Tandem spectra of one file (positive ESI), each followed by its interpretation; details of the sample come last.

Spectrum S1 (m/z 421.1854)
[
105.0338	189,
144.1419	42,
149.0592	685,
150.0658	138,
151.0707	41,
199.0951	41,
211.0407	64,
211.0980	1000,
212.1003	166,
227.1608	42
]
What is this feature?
Composition C22H29O8+; not identified further. Class: Benzene and substituted derivatives. RT 3.3 min.
Peaks: 211.0980 C11H15O4+ | 211.0407 C13H7O3+ | 199.0951 C10H15O4+ | 149.0592 C9H9O2+ | 105.0338 C7H5O+

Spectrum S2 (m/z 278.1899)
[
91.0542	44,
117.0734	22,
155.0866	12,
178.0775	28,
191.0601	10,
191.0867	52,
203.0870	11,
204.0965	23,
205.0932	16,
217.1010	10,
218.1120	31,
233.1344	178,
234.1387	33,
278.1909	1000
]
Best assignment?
Composition C20H24N+; not identified further. RT 4.1 min.
Peaks: 278.1909 precursor | 233.1344 C18H17+ | 191.0867 C15H11+ | 155.0866 C12H11+ | 91.0542 C7H7+

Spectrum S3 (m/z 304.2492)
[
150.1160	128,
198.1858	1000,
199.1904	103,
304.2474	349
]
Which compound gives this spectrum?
Ion C16H34NO4+, likely [M+H]+ of C16H33NO4; structure open. RT 4.6 min.
Ranked candidates for C16H33NO4 [M+H]+: CCCCCCCCCC(=O)NCCOCCOCCO (in silico): 0.23 | none of these: 0.77
Peaks: 304.2474 precursor | 198.1858 C12H24NO+

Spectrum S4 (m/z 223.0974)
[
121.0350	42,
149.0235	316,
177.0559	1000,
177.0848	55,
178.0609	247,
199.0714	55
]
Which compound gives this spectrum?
[M+H]+ of C12H14O4: Diethyl phthalate, CCOC(=O)c1ccccc1C(=O)OCC. RT 4.7 min.
Ranked candidates for C12H14O4 [M+H]+: Diethyl phthalate, CCOC(=O)c1ccccc1C(=O)OCC: 0.94 | none of these: 0.06
Peaks: 177.0559 C10H9O3+ | 149.0235 C8H5O3+

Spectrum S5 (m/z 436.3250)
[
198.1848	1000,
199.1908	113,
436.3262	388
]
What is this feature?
Ion C22H46NO7+, likely [M+H]+ of C22H45NO7; structure open. RT 4.7 min.
Ranked candidates for C22H45NO7 [M+H]+: CCCCCCCCCC(=O)NCCOCCOCCOCCOCCOCCO (in silico): 0.23 | none of these: 0.77
Peaks: 436.3262 precursor | 198.1848 C12H24NO+

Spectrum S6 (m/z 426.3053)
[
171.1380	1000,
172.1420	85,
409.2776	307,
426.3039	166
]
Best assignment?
Ion C20H44NO8+, likely [M+NH4]+ of C20H40O8; structure open. Class: Fatty Acyls. RT 4.9 min.
Ranked candidates for C20H40O8 [M+NH4]+: CCCCCCCC(=O)OCCOCCOCCOCCOCCOCCO: 0.32 | CCCCC(CC)C(=O)OCCOCCOCCOCCOCCOCCO: 0.26 | none of these: 0.42
Peaks: 426.3039 precursor | 409.2776 C20H41O8+ | 171.1380 C10H19O2+

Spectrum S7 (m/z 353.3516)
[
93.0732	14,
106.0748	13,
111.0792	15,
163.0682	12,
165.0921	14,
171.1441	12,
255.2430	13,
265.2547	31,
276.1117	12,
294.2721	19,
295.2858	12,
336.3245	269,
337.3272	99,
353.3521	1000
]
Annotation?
Ion C22H45N2O+, likely [M+H]+ of C22H44N2O; structure open. RT 6.0 min.
Peaks: 353.3521 precursor | 336.3245 C22H42NO+ | 265.2547 C18H33O+ | 255.2430 C15H31N2O+ | 111.0792 C7H11O+

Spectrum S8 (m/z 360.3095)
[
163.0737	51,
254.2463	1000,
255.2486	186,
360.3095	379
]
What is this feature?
Ion C20H42NO4+, likely [M+H]+ of C20H41NO4; structure open. RT 6.0 min.
Ranked candidates for C20H41NO4 [M+H]+: CCCCCCCCCCCCCC(=O)NCCOCCOCCO (in silico): 0.23 | none of these: 0.77
Peaks: 360.3095 precursor | 254.2463 C16H32NO+

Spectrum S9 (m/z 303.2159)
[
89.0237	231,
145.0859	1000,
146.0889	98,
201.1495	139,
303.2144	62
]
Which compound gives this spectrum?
Ion C16H31O5+, likely [M+H]+ of C16H30O5; structure open. Class: Fatty Acyls. RT 6.7 min.
Ranked candidates for C16H30O5 [M+H]+: dibutyl 2-butoxybutanedioate, CCCCOC(=O)CC(OCCCC)C(=O)OCCCC: 0.50 | bis(2-methylpropyl) 2-(2-methylpropoxy)butanedioate, CC(C)COC(=O)CC(OCC(C)C)C(=O)OCC(C)C: 0.15 | none of these: 0.35
Peaks: 303.2144 precursor | 201.1495 C11H21O3+ | 145.0859 C7H13O3+ | 89.0237 C3H5O3+

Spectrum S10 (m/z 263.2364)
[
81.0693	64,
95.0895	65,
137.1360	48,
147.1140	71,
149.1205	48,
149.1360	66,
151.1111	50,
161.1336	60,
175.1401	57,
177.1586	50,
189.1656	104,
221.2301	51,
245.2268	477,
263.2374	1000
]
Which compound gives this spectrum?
Composition C18H31O+; not identified further. RT 7.3 min.
Peaks: 263.2374 precursor | 245.2268 C18H29+ | 189.1656 C14H21+ | 161.1336 C12H17+ | 151.1111 C10H15O+ | 81.0693 C6H9+

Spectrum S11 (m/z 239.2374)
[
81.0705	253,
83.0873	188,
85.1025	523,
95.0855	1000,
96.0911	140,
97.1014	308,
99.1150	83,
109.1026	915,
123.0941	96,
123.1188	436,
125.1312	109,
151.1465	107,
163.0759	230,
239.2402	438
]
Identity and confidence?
Composition C16H31O+; not identified further. Class: Fatty Acyls. RT 7.6 min.
Peaks: 151.1465 C11H19+ | 125.1312 C9H17+ | 109.1026 C8H13+ | 99.1150 C7H15+ | 97.1014 C7H13+ | 95.0855 C7H11+ | 85.1025 C6H13+ | 83.0873 C6H11+ | 81.0705 C6H9+

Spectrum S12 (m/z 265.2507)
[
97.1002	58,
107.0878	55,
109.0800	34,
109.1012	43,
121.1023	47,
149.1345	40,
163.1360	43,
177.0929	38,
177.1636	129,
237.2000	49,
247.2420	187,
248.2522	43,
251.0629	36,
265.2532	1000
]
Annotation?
Composition C18H33O+; not identified further. Possibly formed in the source. RT 7.8 min.
Peaks: 265.2532 precursor | 247.2420 C18H31+ | 177.1636 C13H21+ | 121.1023 C9H13+ | 109.1012 C8H13+ | 97.1002 C7H13+

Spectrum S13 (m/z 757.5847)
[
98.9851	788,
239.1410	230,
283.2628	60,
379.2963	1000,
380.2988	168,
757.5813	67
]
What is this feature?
Composition C40H87O8P2+; not identified further. Class: Organic phosphoric acids and derivatives. RT 7.9 min.
Peaks: 757.5813 precursor | 283.2628 C18H35O2+ | 98.9851 H4O4P+

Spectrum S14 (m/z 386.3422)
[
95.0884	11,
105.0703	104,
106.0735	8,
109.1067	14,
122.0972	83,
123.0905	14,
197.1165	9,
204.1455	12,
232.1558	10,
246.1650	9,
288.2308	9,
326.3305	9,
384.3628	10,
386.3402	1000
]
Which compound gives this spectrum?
Ion C26H44NO+, likely [M+H]+ of C26H43NO; structure open. Class: Fatty Acyls. RT 8.2 min.
Peaks: 386.3402 precursor | 288.2308 C19H30NO+ | 122.0972 C8H12N+ | 105.0703 C8H9+

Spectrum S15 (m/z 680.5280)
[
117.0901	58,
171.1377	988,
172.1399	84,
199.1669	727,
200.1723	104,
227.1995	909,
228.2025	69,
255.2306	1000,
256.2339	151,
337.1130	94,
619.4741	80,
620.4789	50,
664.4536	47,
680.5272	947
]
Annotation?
Ion C36H74NO10+, likely [M+NH4]+ of C36H70O10; structure open. Class: Fatty Acyls. RT 8.7 min.
Ranked candidates for C36H70O10 [M+NH4]+: CCCCCCCCCCCC(=O)OCCOCCOCCOCCOCCOCCOCCOC(=O)CCCCCCCCC: 0.50 | CCCCCCCCCCCCCC(=O)OCCOCCOCCOCCOCCOCCOCCOC(=O)CCCCCCC (in silico): 0.06 | none of these: 0.44
Peaks: 680.5272 precursor | 620.4789 C33H66NO9+ | 619.4741 C34H67O9+ | 255.2306 C16H31O2+ | 227.1995 C14H27O2+ | 199.1669 C12H23O2+ | 171.1377 C10H19O2+ | 117.0901 C6H13O2+

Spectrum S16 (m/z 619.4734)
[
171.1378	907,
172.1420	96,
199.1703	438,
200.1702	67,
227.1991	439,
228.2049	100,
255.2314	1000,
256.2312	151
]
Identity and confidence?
Composition C34H67O9+; not identified further. This ion alone may not settle the call. RT 8.7 min.
Peaks: 255.2314 C16H31O2+ | 227.1991 C14H27O2+ | 199.1703 C12H23O2+ | 171.1378 C10H19O2+

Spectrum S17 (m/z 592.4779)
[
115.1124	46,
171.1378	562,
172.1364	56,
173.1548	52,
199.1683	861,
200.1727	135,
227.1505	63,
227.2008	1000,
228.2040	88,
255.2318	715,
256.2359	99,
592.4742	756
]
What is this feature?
Ion C32H66NO8+, likely [M+NH4]+ of C32H62O8; structure open. RT 8.7 min.
Ranked candidates for C32H62O8 [M+NH4]+: CCCCCCCCCCCCCC(=O)OCCOCCOCCOCCOCCOC(=O)CCCCCCC (in silico): 0.20 | CCCCCCCCCCCC(=O)OCCOCCOCCOCCOCCOC(=O)CCCCCCCCC: 0.04 | none of these: 0.76
Peaks: 592.4742 precursor | 255.2318 C16H31O2+ | 227.2008 C14H27O2+ | 199.1683 C12H23O2+ | 173.1548 C10H21O2+ | 171.1378 C10H19O2+ | 115.1124 C7H15O+

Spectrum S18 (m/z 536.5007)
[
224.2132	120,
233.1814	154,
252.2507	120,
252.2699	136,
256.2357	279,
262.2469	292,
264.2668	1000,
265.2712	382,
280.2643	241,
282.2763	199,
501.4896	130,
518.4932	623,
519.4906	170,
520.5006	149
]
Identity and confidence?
Fragments are those of a ceramide. Mass fits Cer 18:1;O2/16:1, C34H65NO3, as [M+H]+. RT 9.4 min.
Peaks: 518.4932 C34H64NO2+ | 282.2763 C18H36NO+ | 280.2643 C18H34NO+ | 264.2668 C18H34N+ | 252.2699 C17H34N+

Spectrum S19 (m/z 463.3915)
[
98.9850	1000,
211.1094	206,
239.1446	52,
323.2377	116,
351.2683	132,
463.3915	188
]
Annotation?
Ion C26H56O4P+, likely [M+H]+ of C26H55O4P; structure open. Class: Organic phosphoric acids and derivatives. RT 9.5 min.
Ranked candidates for C26H55O4P [M+H]+: decyl dioctyl phosphate, CCCCCCCCCCOP(=O)(OCCCCCCCC)OCCCCCCCC: 0.46 | decyl bis(6-methylheptyl) phosphate, CCCCCCCCCCOP(=O)(OCCCCCC(C)C)OCCCCCC(C)C: 0.08 | bis(2-ethylhexyl) 8-methylnonyl phosphate, CCCCC(CC)COP(=O)(OCCCCCCCC(C)C)OCC(CC)CCCC: 0.03 | CCCCCCCCCCOP(=O)(OCC(CC)CCCC)OCC(CC)CCCC (in silico): 0.03 | none of these: 0.40
Peaks: 463.3915 precursor | 351.2683 C18H40O4P+ | 323.2377 C16H36O4P+ | 98.9850 H4O4P+

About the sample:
Source given for the study: environmental samples
MS platform: maXis
Method: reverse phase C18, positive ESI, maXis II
Setting: temperate forest facility
Material: soil swab near human cadaver
Treatment: cadaver decomposition
Project: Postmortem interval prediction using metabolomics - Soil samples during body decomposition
